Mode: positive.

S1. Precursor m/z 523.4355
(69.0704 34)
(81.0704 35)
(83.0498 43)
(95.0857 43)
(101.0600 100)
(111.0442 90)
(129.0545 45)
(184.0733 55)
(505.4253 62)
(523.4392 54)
The ion is best explained as C32H59O5+. Eluted at 7.6 min.
Annotated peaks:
m/z 523.4392 C32H59O5+ precursor
m/z 505.4253 C32H57O4+ (loss of H2O)
m/z 184.0733 C9H12O4+•
m/z 129.0545 C6H9O3+
m/z 111.0442 C6H7O2+
m/z 101.0600 C5H9O2+
m/z 95.0857 C7H11+
m/z 83.0498 C5H7O+
m/z 81.0704 C6H9+
m/z 69.0704 C5H9+

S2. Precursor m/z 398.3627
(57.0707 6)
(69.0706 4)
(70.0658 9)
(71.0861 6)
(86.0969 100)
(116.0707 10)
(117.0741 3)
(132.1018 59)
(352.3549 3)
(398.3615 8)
Level 2: C24H47NO3 | [M+H]+ | CCCCCCCCCCCCCCCCCC(=O)NC(CC(C)C)C(=O)O Chain isomers are possible. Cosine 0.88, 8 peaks. Eluted at 7.8 min.
Annotated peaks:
m/z 398.3615 C24H48NO3+ precursor
m/z 132.1018 C6H14NO2+
m/z 86.0969 C5H12N+
m/z 71.0861 C5H11+

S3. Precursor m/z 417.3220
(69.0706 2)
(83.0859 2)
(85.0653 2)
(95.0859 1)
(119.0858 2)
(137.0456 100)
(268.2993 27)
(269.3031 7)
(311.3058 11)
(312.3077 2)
No annotation. Eluted at 8.1 min.

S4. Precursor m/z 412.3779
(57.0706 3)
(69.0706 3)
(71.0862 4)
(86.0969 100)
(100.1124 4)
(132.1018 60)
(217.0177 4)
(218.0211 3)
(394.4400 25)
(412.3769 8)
Composition C25H50NO3+; not identified further. Likely class: Carboxylic acids and derivatives. Eluted at 8.7 min.
Annotated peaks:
m/z 412.3769 C25H50NO3+ precursor
m/z 132.1018 C6H14NO2+
m/z 100.1124 C6H14N+
m/z 86.0969 C5H12N+

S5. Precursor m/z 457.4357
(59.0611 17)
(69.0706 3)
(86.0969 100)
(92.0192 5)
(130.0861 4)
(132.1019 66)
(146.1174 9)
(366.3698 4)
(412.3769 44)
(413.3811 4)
Ion C27H57N2O3+, likely [M+NH4]+ of C27H53NO3; structure open. Likely class: Carboxylic acids and derivatives. Eluted at 8.8 min.
Annotated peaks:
m/z 146.1174 C7H16NO2+
m/z 132.1019 C6H14NO2+
m/z 130.0861 C6H12NO2+
m/z 86.0969 C5H12N+
m/z 59.0611 C2H7N2+
Ranked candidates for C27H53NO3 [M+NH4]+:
17% 2-(henicosanoylamino)-4-methylpentanoic acid, CCCCCCCCCCCCCCCCCCCCC(=O)NC(CC(C)C)C(=O)O (in silico)
3% 2-(henicosanoylamino)-3-methylpentanoic acid, CCCCCCCCCCCCCCCCCCCCC(=O)NC(C(=O)O)C(C)CC (in silico)
80% other

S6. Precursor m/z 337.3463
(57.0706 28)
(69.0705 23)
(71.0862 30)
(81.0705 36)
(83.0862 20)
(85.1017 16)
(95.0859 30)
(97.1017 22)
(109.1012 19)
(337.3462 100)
Composition C23H45O+; not identified further. Eluted at 9.4 min.
Annotated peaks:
m/z 337.3462 C23H45O+ precursor
m/z 109.1012 C8H13+
m/z 97.1017 C7H13+
m/z 95.0859 C7H11+
m/z 85.1017 C6H13+
m/z 83.0862 C6H11+
m/z 81.0705 C6H9+
m/z 71.0862 C5H11+
m/z 69.0705 C5H9+
m/z 57.0706 C4H9+
Ranked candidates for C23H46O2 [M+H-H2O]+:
11% 6-Hydroxy-4-tricosanone, CCCCCCCCCCCCCCCCCC(O)CC(=O)CCC
4% CCCCCCCCCCCCCCCCCCCC(=O)CCCO (in silico)
85% other

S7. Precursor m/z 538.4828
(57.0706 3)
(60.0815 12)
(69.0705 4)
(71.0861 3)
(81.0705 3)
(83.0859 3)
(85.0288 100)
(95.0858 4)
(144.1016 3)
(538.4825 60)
Level 3: CAR 26:1 | C33H63NO4 | [M+H]+. The chain is known only by its carbons and double bonds. Eluted at 10.0 min.
Annotated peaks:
m/z 538.4825 C33H64NO4+ precursor
m/z 85.0288 C4H5O2+
m/z 60.0815 C3H10N+

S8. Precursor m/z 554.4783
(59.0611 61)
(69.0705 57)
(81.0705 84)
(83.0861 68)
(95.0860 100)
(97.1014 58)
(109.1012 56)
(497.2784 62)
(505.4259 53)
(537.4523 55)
Ion C33H64NO5+, likely [M+NH4]+ of C33H60O5; structure open. Eluted at 10.0 min.
Annotated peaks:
m/z 537.4523 C33H61O5+ (loss of NH3)
m/z 505.4259 C32H57O4+ (loss of CH7NO)
m/z 109.1012 C8H13+
m/z 97.1014 C7H13+
m/z 95.0860 C7H11+
m/z 83.0861 C6H11+
m/z 81.0705 C6H9+
m/z 69.0705 C5H9+

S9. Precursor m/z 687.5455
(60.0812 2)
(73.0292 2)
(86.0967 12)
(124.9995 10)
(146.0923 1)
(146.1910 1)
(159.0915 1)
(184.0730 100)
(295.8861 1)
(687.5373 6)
sphingomyelin; SM 33:2;O2; C38H75N2O6P; [M+H]+. Eluted at 11.1 min.
Annotated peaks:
m/z 687.5373 C38H76N2O6P+ precursor
m/z 184.0730 C5H15NO4P+
m/z 124.9995 C2H6O4P+
m/z 86.0967 C5H12N+

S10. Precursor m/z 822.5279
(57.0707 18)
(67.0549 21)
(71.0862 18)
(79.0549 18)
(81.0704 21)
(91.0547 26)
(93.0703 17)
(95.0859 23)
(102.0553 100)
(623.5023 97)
Ion C45H77NO10P+, likely [M+H]+ of C45H76NO10P; structure open. Eluted at 11.4 min.
Annotated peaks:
m/z 102.0553 C4H8NO2+
m/z 95.0859 C7H11+
m/z 93.0703 C7H9+
m/z 91.0547 C7H7+
m/z 81.0704 C6H9+
m/z 79.0549 C6H7+
m/z 71.0862 C5H11+
m/z 67.0549 C5H7+
m/z 57.0707 C4H9+
Ranked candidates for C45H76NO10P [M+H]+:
15% CCC=CCC=CCC=CCC=CCC=CCC=CCCC(=O)OC(COC(=O)CCCCCCCCCCCCCCC)COP(=O)(O)OCCNCC(=O)O (in silico)
3% CCC=CCC=CCC=CCC=CCC=CCC=CCCC(=O)OC(COC(=O)CCCCCCCCCCCCCCC)COP(=O)(O)OCCN(C)C(=O)O (in silico)
82% other

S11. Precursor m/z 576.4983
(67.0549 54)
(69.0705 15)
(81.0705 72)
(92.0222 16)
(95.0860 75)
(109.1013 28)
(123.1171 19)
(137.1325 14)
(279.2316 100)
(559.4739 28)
Ion C36H66NO4+, likely [M+NH4]+ of C36H62O4; structure open. Eluted at 11.7 min.
Annotated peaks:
m/z 559.4739 C36H63O4+ (loss of NH3)
m/z 279.2316 C18H31O2+
m/z 137.1325 C10H17+
m/z 123.1171 C9H15+
m/z 109.1013 C8H13+
m/z 95.0860 C7H11+
m/z 81.0705 C6H9+
m/z 69.0705 C5H9+
m/z 67.0549 C5H7+
Ranked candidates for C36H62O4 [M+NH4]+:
7% CCCCCC=CCC=CCCCCCCCC(=O)OC(C=CC=CCCCCCCCC(=O)O)CCCCC
6% CCCCCC=CCC=CCCCCCCCC(=O)OC(CCCCCCC=CCC=CCCCCC)C(=O)O
87% other

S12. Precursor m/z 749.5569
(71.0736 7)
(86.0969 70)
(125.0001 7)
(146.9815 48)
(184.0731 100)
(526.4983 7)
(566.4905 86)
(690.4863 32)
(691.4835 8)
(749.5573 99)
Composition C41H79N2NaO6P+; not identified further. Likely class: Sphingolipids. Eluted at 11.7 min.
Annotated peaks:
m/z 749.5573 C41H79N2NaO6P+ precursor
m/z 690.4863 C38H70NNaO6P+ (loss of C3H9N)
m/z 86.0969 C5H12N+

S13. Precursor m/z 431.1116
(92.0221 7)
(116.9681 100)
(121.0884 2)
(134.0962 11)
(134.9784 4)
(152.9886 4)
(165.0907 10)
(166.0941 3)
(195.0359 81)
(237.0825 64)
No confident match or formula. Eluted at 12.2 min.

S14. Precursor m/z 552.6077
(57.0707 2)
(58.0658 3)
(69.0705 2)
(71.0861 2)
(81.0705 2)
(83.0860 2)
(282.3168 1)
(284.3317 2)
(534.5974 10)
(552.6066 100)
Ion C37H78NO+, likely [M+H]+ of C37H77NO; structure open. Eluted at 12.7 min.
Annotated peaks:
m/z 552.6066 C37H78NO+ precursor
m/z 534.5974 C37H76N+ (loss of H2O)
m/z 284.3317 C19H42N+
m/z 282.3168 C19H40N+
m/z 83.0860 C6H11+
m/z 81.0705 C6H9+
m/z 71.0861 C5H11+
m/z 69.0705 C5H9+
m/z 58.0658 C3H8N+
m/z 57.0707 C4H9+
Ranked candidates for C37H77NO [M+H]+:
12% CCCCCCCCCCCCCCCCCCN(C)CC(O)CCCCCCCCCCCCCCCC (in silico)
88% other

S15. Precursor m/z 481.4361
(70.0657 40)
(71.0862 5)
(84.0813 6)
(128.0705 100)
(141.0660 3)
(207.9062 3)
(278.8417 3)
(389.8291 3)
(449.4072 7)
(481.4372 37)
Best ion formula, uncertain: C29H57N2O3+. Another ion of the same compound would help confirm this. Eluted at 12.8 min.
Annotated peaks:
m/z 481.4372 C29H57N2O3+ precursor
m/z 128.0705 C6H10NO2+
m/z 84.0813 C5H10N+
m/z 71.0862 C5H11+
m/z 70.0657 C4H8N+

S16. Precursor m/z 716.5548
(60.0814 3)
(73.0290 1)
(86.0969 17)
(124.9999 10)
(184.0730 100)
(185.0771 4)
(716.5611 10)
Ion C40H79NO7P+, likely [M+H]+ of C40H78NO7P; structure open. Eluted at 13.1 min.
Annotated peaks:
m/z 716.5611 C40H79NO7P+ precursor
m/z 184.0730 C5H15NO4P+
m/z 124.9999 C2H6O4P+
m/z 86.0969 C5H12N+

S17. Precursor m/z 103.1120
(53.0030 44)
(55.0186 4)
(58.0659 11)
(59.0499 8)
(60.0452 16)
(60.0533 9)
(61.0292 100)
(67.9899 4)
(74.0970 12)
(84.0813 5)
No confident match or formula. Eluted at 14.2 min.

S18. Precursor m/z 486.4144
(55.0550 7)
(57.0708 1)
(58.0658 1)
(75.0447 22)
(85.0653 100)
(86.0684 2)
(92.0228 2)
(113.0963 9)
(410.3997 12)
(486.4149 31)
Best ion formula, uncertain: C28H56NO5+. Eluted at 14.3 min.
Annotated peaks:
m/z 486.4149 C28H56NO5+ precursor
m/z 410.3997 C26H52NO2+ (loss of C2H4O3)
m/z 113.0963 C7H13O+
m/z 85.0653 C5H9O+
m/z 75.0447 C3H7O2+
m/z 55.0550 C4H7+

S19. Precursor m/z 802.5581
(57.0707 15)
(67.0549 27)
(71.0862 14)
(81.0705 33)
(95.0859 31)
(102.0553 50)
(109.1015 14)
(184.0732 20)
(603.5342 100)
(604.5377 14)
Ion C43H81NO10P+, likely [M+H]+ of C43H80NO10P; structure open. Eluted at 14.4 min.
Annotated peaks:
m/z 603.5342 C39H71O4+ (loss of C4H10NO6P)
m/z 184.0732 C5H15NO4P+
m/z 109.1015 C8H13+
m/z 102.0553 C4H8NO2+
m/z 95.0859 C7H11+
m/z 81.0705 C6H9+
m/z 71.0862 C5H11+
m/z 67.0549 C5H7+
m/z 57.0707 C4H9+
Ranked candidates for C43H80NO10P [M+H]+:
44% CCCCCC=CCC=CCCCCCCCC(=O)OC(COC(=O)CCCCCCCCCCCCCCCCC)COP(=O)(O)OCCNCC(=O)O
7% CCCCCCCCC=CCCCCCCCC(=O)OCC(COP(=O)(O)OCC(NC)C(=O)O)OC(=O)CCCCCCCC=CCCCCCCCC
3% CCCCCCCCC=CCCCCCCCC(=O)OCC(COP(=O)(O)OC(C)C(N)C(=O)O)OC(=O)CCCCCCCC=CCCCCCCCC
3% CCCCCCCCC=CCCCCCCCC(=O)OCC(COP(=O)(O)OCC(N)C(=O)OC)OC(=O)CCCCCCCC=CCCCCCCCC
43% other

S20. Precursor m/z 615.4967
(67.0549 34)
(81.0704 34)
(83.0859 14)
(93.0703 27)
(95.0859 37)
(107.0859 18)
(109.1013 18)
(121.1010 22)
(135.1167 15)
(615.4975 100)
Composition C39H67O5+; not identified further. Likely class: Glycerolipids. Eluted at 14.5 min.
Annotated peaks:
m/z 615.4975 C39H67O5+ precursor
m/z 135.1167 C10H15+
m/z 121.1010 C9H13+
m/z 109.1013 C8H13+
m/z 107.0859 C8H11+
m/z 95.0859 C7H11+
m/z 93.0703 C7H9+
m/z 83.0859 C6H11+
m/z 81.0704 C6H9+
m/z 67.0549 C5H7+

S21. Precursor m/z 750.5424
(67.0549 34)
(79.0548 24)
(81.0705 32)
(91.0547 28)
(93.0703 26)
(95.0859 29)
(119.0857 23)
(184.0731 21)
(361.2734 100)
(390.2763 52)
Composition C43H77NO7P+; not identified further. Eluted at 14.7 min.
Annotated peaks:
m/z 390.2763 C24H38O4+•
m/z 361.2734 C23H37O3+
m/z 184.0731 C5H15NO4P+
m/z 119.0857 C9H11+
m/z 95.0859 C7H11+
m/z 93.0703 C7H9+
m/z 91.0547 C7H7+
m/z 81.0705 C6H9+
m/z 79.0548 C6H7+
m/z 67.0549 C5H7+

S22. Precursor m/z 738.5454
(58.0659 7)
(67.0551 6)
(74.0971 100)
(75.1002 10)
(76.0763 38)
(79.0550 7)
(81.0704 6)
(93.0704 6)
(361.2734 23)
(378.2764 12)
Composition C42H77NO7P+; not identified further. Likely class: Glycerophospholipids. Eluted at 15.0 min.
Annotated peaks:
m/z 378.2764 C23H38O4+•
m/z 361.2734 C23H37O3+
m/z 93.0704 C7H9+
m/z 81.0704 C6H9+
m/z 79.0550 C6H7+
m/z 76.0763 C3H10NO+
m/z 74.0971 C4H12N+
m/z 67.0551 C5H7+
m/z 58.0659 C3H8N+

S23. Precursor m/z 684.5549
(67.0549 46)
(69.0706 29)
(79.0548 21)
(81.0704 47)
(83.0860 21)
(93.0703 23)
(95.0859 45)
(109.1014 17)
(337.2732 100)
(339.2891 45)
Level 3: DG 40:7 | C43H70O5 | [M+NH4]+. Eluted at 15.1 min.
Annotated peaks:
m/z 339.2891 C21H39O3+
m/z 109.1014 C8H13+
m/z 95.0859 C7H11+
m/z 93.0703 C7H9+
m/z 83.0860 C6H11+
m/z 81.0704 C6H9+
m/z 79.0548 C6H7+
m/z 69.0706 C5H9+
m/z 67.0549 C5H7+

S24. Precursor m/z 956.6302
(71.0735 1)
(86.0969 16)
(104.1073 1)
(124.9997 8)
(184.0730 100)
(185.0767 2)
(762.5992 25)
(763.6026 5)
Unassigned. Eluted at 15.3 min.

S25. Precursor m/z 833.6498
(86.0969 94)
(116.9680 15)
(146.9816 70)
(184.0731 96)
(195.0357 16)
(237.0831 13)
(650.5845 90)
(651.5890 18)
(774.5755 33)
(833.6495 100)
Composition C47H91N2NaO6P+; not identified further. Likely class: Sphingolipids. Eluted at 15.5 min.
Annotated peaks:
m/z 833.6495 C47H91N2NaO6P+ precursor
m/z 146.9816 C2H5NaO4P+
m/z 86.0969 C5H12N+

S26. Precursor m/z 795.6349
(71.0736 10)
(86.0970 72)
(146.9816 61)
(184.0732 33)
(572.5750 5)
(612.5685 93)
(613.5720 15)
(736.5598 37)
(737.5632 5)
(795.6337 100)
Ion C44H89N2NaO6P+, likely [M+Na]+ of C44H89N2O6P; structure open. Eluted at 15.7 min.
Annotated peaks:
m/z 795.6337 C44H89N2NaO6P+ precursor
m/z 612.5685 C39H75NNaO2+ (loss of C5H14NO4P)
m/z 572.5750 C37H75NNaO+
m/z 146.9816 C2H5NaO4P+
m/z 86.0970 C5H12N+

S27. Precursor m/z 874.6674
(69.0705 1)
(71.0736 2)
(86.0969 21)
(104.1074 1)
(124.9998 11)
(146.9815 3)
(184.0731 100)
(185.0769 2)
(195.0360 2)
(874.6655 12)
Ion C52H93NO7P+, likely [M+H]+ of C52H92NO7P; structure open. Likely class: Glycerophospholipids. Eluted at 15.7 min.
Annotated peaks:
m/z 874.6655 C52H93NO7P+ precursor
m/z 184.0731 C5H15NO4P+
m/z 124.9998 C2H6O4P+
m/z 86.0969 C5H12N+

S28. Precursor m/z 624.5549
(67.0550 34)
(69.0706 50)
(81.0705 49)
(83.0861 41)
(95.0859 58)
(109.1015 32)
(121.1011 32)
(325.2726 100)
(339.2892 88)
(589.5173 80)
Fragments are those of a diacylglycerol. Mass fits DG 17:1_18:1, C38H70O5, as [M+NH4]+. Eluted at 15.7 min.
Annotated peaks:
m/z 339.2892 C21H39O3+
m/z 121.1011 C9H13+
m/z 109.1015 C8H13+
m/z 95.0859 C7H11+
m/z 83.0861 C6H11+
m/z 81.0705 C6H9+
m/z 69.0706 C5H9+
m/z 67.0550 C5H7+

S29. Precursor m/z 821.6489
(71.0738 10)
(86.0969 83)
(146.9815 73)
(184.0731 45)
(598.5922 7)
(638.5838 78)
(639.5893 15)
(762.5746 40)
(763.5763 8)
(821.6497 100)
Ion C46H91N2NaO6P+, likely [M+Na]+ of C46H91N2O6P; structure open. Eluted at 15.8 min.
Annotated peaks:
m/z 821.6497 C46H91N2NaO6P+ precursor
m/z 146.9815 C2H5NaO4P+
m/z 86.0969 C5H12N+

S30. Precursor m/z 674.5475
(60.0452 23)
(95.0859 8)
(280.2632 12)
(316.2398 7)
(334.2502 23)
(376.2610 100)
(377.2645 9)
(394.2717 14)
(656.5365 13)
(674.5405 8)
Best formula C38H76NO6P as [M+H]+; not identified further. Eluted at 15.8 min.
Annotated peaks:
m/z 394.2717 C19H41NO5P+
m/z 376.2610 C19H39NO4P+
m/z 334.2502 C21H34O3+•
m/z 280.2632 C18H34NO+
m/z 95.0859 C7H11+
m/z 60.0452 C2H6NO+

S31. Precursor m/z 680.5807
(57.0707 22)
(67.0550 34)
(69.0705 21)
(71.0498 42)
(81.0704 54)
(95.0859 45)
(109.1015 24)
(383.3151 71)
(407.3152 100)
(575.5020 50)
Best ion formula, uncertain: C41H78NO6+. Eluted at 16.3 min.
Annotated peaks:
m/z 407.3152 C25H43O4+
m/z 109.1015 C8H13+
m/z 95.0859 C7H11+
m/z 81.0704 C6H9+
m/z 71.0498 C4H7O+
m/z 69.0705 C5H9+
m/z 67.0550 C5H7+
m/z 57.0707 C4H9+

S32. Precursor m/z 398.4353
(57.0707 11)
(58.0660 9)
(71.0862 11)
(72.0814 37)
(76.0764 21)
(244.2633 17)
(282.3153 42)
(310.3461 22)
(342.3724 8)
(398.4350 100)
Composition C26H56NO+; not identified further. Eluted at 17.3 min.
Annotated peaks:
m/z 398.4350 C26H56NO+ precursor
m/z 282.3153 C19H40N+ (loss of C7H16O)
m/z 244.2633 C15H34NO+ (loss of C11H22)
m/z 76.0764 C3H10NO+
m/z 72.0814 C4H10N+
m/z 71.0862 C5H11+
m/z 58.0660 C3H8N+
m/z 57.0707 C4H9+

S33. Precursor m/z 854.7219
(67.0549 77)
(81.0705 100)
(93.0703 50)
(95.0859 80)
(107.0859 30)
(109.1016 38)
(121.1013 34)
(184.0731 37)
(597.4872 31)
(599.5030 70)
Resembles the [M+NH4]+ spectrum of TG 55:7 (m/z 908.7702); the precursor differs by -C4H6. So [M+NH4]+ of C54H92O6. The link is tentative. Eluted at 17.6 min.
Annotated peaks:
m/z 597.4872 C39H65O4+
m/z 121.1013 C9H13+
m/z 109.1016 C8H13+
m/z 107.0859 C8H11+
m/z 95.0859 C7H11+
m/z 93.0703 C7H9+
m/z 81.0705 C6H9+
m/z 67.0549 C5H7+

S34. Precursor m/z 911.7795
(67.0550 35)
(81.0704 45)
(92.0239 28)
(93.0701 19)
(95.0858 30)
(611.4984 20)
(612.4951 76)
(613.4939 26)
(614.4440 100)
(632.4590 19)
Composition C57H103N2O6+; not identified further. Another ion of the same compound would help confirm this. Eluted at 18.0 min.
Annotated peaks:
m/z 614.4440 C37H60NO6+
m/z 613.4939 C38H65N2O4+
m/z 95.0858 C7H11+
m/z 93.0701 C7H9+
m/z 81.0704 C6H9+
m/z 67.0550 C5H7+

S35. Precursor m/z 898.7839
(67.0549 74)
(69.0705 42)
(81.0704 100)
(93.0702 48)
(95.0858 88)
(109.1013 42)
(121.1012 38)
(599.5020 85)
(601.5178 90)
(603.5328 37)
Composition C57H104NO6+; not identified further. Likely class: Glycerolipids. Eluted at 18.4 min.
Annotated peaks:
m/z 121.1012 C9H13+
m/z 109.1013 C8H13+
m/z 95.0858 C7H11+
m/z 93.0702 C7H9+
m/z 81.0704 C6H9+
m/z 69.0705 C5H9+
m/z 67.0549 C5H7+

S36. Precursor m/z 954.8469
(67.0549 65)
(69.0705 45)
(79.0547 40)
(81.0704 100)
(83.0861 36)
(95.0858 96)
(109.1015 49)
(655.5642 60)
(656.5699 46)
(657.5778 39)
Composition C61H112NO6+; not identified further. Likely class: Glycerolipids. Eluted at 19.0 min.
Annotated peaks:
m/z 109.1015 C8H13+
m/z 95.0858 C7H11+
m/z 83.0861 C6H11+
m/z 81.0704 C6H9+
m/z 79.0547 C6H7+
m/z 69.0705 C5H9+
m/z 67.0549 C5H7+

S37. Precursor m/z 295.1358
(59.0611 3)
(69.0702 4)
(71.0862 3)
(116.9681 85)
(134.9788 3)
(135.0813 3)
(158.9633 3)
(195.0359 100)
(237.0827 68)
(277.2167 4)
Not annotated. Eluted at 19.2 min.

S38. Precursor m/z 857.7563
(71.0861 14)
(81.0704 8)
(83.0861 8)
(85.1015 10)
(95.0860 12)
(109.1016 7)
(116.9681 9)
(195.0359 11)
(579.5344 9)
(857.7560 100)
Best ion formula, uncertain: C53H102NaO6+. Eluted at 19.2 min.
Annotated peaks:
m/z 857.7560 C53H102NaO6+ precursor
m/z 109.1016 C8H13+
m/z 95.0860 C7H11+
m/z 85.1015 C6H13+
m/z 83.0861 C6H11+
m/z 81.0704 C6H9+
m/z 71.0861 C5H11+

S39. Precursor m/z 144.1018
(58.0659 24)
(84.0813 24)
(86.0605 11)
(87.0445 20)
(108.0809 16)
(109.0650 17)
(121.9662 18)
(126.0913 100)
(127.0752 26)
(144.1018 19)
Composition C7H14NO2+; not identified further. Eluted at 19.3 min.
Annotated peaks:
m/z 144.1018 C7H14NO2+ precursor
m/z 127.0752 C7H11O2+ (loss of NH3)
m/z 126.0913 C7H12NO+ (loss of H2O)
m/z 109.0650 C7H9O+ (loss of H2O + NH3)
m/z 108.0809 C7H10N+ (loss of 2 H2O)
m/z 87.0445 C4H7O2+ (loss of C3H7N)
m/z 86.0605 C4H8NO+ (loss of C3H6O)
m/z 84.0813 C5H10N+ (loss of C2H4O2)
m/z 58.0659 C3H8N+ (loss of C4H6O2)

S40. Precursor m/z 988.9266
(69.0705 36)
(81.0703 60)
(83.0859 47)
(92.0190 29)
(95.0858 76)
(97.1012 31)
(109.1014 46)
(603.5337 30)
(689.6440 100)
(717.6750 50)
Composition C63H122NO6+; not identified further. Likely class: Glycerolipids. Eluted at 20.0 min.
Annotated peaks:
m/z 717.6750 C47H89O4+
m/z 689.6440 C45H85O4+
m/z 109.1014 C8H13+
m/z 97.1012 C7H13+
m/z 95.0858 C7H11+
m/z 83.0859 C6H11+
m/z 81.0703 C6H9+
m/z 69.0705 C5H9+

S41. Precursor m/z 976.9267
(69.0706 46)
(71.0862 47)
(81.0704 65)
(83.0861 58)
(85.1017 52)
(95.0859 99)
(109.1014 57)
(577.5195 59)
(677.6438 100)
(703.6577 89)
Composition C62H122NO6+; not identified further. Likely class: Glycerolipids. Eluted at 20.1 min.
Annotated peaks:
m/z 677.6438 C44H85O4+
m/z 577.5195 C37H69O4+
m/z 109.1014 C8H13+
m/z 95.0859 C7H11+
m/z 85.1017 C6H13+
m/z 83.0861 C6H11+
m/z 81.0704 C6H9+
m/z 71.0862 C5H11+
m/z 69.0706 C5H9+

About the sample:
Source: Homo sapiens
Acquired on: Q-Exactive MS
Study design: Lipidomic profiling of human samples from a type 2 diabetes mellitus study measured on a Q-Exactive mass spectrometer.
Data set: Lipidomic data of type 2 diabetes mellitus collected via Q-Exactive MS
